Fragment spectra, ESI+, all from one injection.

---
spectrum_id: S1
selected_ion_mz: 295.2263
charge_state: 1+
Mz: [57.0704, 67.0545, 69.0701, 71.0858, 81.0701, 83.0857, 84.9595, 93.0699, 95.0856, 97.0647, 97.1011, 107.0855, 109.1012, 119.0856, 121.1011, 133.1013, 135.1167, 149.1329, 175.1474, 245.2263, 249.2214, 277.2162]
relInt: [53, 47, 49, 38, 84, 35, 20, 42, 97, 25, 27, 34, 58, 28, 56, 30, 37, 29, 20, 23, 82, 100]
The ion is C18H31O3+. Observed at 6.4 min.
Annotated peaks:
- 277.2162 = C18H29O2+ (loss of H2O)
- 249.2214 = C17H29O+ (loss of CH2O2)
- 175.1474 = C13H19+ (loss of C5H12O3)
- 149.1329 = C11H17+ (loss of C7H14O3)
- 135.1167 = C10H15+ (loss of C8H16O3)
- 133.1013 = C10H13+ (loss of C8H18O3)
- 121.1011 = C9H13+ (loss of C9H18O3)
- 119.0856 = C9H11+ (loss of C9H20O3)
- 109.1012 = C8H13+ (loss of C10H18O3)
- 107.0855 = C8H11+ (loss of C10H20O3)
- 97.1011 = C7H13+ (loss of C11H18O3)
- 97.0647 = C6H9O+ (loss of C12H22O2)
- 95.0856 = C7H11+
- 93.0699 = C7H9+
- 83.0857 = C6H11+
- 81.0701 = C6H9+
- 71.0858 = C5H11+
- 69.0701 = C5H9+
- 67.0545 = C5H7+
- 57.0704 = C4H9+

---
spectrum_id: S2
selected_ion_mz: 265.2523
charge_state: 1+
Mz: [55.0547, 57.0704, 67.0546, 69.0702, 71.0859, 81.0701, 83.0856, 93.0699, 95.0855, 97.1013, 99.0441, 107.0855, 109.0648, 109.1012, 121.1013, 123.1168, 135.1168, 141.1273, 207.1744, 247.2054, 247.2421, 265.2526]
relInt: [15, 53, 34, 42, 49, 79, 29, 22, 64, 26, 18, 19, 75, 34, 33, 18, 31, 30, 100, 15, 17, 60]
The ion is C18H33O+. Likely class: Fatty Acyls. Observed at 6.4 min.
Annotated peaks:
- 265.2526 = precursor
- 247.2421 = C18H31+ (loss of H2O)
- 207.1744 = C14H23O+ (loss of C4H10)
- 141.1273 = C9H17O+ (loss of C9H16)
- 135.1168 = C10H15+ (loss of C8H18O)
- 123.1168 = C9H15+ (loss of C9H18O)
- 121.1013 = C9H13+ (loss of C9H20O)
- 109.1012 = C8H13+ (loss of C10H20O)
- 109.0648 = C7H9O+ (loss of C11H24)
- 107.0855 = C8H11+ (loss of C10H22O)
- 97.1013 = C7H13+ (loss of C11H20O)
- 95.0855 = C7H11+ (loss of C11H22O)
- 93.0699 = C7H9+ (loss of C11H24O)
- 83.0856 = C6H11+ (loss of C12H22O)
- 81.0701 = C6H9+ (loss of C12H24O)
- 71.0859 = C5H11+ (loss of C13H22O)
- 69.0702 = C5H9+ (loss of C13H24O)
- 67.0546 = C5H7+ (loss of C13H26O)
- 57.0704 = C4H9+
- 55.0547 = C4H7+

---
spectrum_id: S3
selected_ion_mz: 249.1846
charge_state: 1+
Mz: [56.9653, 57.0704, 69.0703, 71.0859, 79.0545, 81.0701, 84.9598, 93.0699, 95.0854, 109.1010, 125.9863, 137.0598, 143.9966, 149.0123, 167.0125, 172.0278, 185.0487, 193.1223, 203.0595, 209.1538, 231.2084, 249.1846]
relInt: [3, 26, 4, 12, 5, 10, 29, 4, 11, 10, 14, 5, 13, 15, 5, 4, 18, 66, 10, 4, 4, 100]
The ion is C16H25O2+. Observed at 6.4 min.
Chance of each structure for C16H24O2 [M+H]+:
- 3',5'-Bis(tert-butyl)-4'-hydroxyacetophenone, CC(=O)c1cc(C(C)(C)C)c(O)c(C(C)(C)C)c1 (0.14)
- C=C(C)C1CCC2(C)CCCC(C(=O)OC)=C2C1 (0.05)
- something else (0.81)
Annotated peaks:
- 249.1846 = precursor
- 209.1538 = C13H21O2+ (loss of C3H4)
- 193.1223 = C12H17O2+ (loss of C4H8)
- 137.0598 = C8H9O2+ (loss of C8H16)
- 109.1010 = C8H13+ (loss of C8H12O2)
- 95.0854 = C7H11+ (loss of C9H14O2)
- 93.0699 = C7H9+ (loss of C9H16O2)
- 81.0701 = C6H9+ (loss of C10H16O2)
- 79.0545 = C6H7+ (loss of C10H18O2)
- 71.0859 = C5H11+ (loss of C11H14O2)
- 69.0703 = C5H9+ (loss of C11H16O2)
- 57.0704 = C4H9+ (loss of C12H16O2)

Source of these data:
Sample origin: Mus musculus
Mass spectrometer: Q Exactive
Study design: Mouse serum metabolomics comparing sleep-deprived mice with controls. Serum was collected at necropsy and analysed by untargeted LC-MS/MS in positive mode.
Strain: C57BL/6N
Health: healthy
Method: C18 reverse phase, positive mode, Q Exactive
Material: serum
Extract: methanol-water (4:1)
Treatment: control (no sleep deprivation)
Data set: ONR Primary - plasma
Repository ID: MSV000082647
